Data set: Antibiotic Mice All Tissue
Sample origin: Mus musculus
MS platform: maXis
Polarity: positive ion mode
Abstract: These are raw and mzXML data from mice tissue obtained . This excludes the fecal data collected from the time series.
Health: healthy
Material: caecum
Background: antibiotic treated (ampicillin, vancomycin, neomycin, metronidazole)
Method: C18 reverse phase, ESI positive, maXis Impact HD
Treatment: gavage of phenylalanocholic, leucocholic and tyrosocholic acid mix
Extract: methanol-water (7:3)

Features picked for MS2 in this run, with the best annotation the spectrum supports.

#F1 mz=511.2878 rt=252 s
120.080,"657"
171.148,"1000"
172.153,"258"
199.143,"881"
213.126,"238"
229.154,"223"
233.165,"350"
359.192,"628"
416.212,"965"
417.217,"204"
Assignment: Likely formula C26H40N4O5 ([M+Na]+, ion C26H40N4NaO5+). Likely class: Polypeptides. This ion alone may not settle the call.
Annotated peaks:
  171.148 C9H19N2O+
  199.143 C10H19N2O2+
  229.154 C11H21N2O3+
  233.165 C14H21N2O+
  359.192 C18H28N2NaO4+ loss of C8H12N2O

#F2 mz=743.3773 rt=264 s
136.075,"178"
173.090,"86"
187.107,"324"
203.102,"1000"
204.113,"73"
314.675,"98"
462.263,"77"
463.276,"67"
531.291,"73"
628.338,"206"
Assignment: Formula only (level 4): C38H47FN10O5, [M+H]+.
Annotated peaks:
  187.107 C8H15N2O3+

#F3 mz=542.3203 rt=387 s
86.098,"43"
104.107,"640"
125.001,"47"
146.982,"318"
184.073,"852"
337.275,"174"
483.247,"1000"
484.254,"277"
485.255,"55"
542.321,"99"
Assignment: Composition C26H50NNaO7P+; not identified further. Likely class: Glycerophospholipids.
Annotated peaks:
  104.107 C5H14NO+
  146.982 C2H5NaO4P+
  337.275 C24H35N+•
  483.247 C23H41NaO7P+ loss of C3H9N
  542.321 C26H50NNaO7P+ (precursor)

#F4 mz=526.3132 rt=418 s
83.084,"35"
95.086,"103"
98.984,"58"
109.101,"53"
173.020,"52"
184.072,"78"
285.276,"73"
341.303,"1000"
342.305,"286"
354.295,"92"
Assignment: Composition C24H49NO9P+; not identified further.
Annotated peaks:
  95.086 C7H11+
  98.984 H4O4P+
  109.101 C8H13+
  173.020 C3H10O6P+
  341.303 C21H41O3+ loss of C3H8NO6P

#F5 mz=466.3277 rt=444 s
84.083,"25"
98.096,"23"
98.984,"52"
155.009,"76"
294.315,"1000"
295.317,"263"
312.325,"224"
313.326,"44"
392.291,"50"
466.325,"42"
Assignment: Composition C23H49NO6P+; not identified further.
Annotated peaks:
  98.984 H4O4P+
  155.009 C3H8O5P+
  294.315 C20H40N+ loss of C3H9O6P
  312.325 C20H42NO+ loss of C3H7O5P
  392.291 C20H43NO4P+ loss of C3H6O2
  466.325 C23H49NO6P+ (precursor)
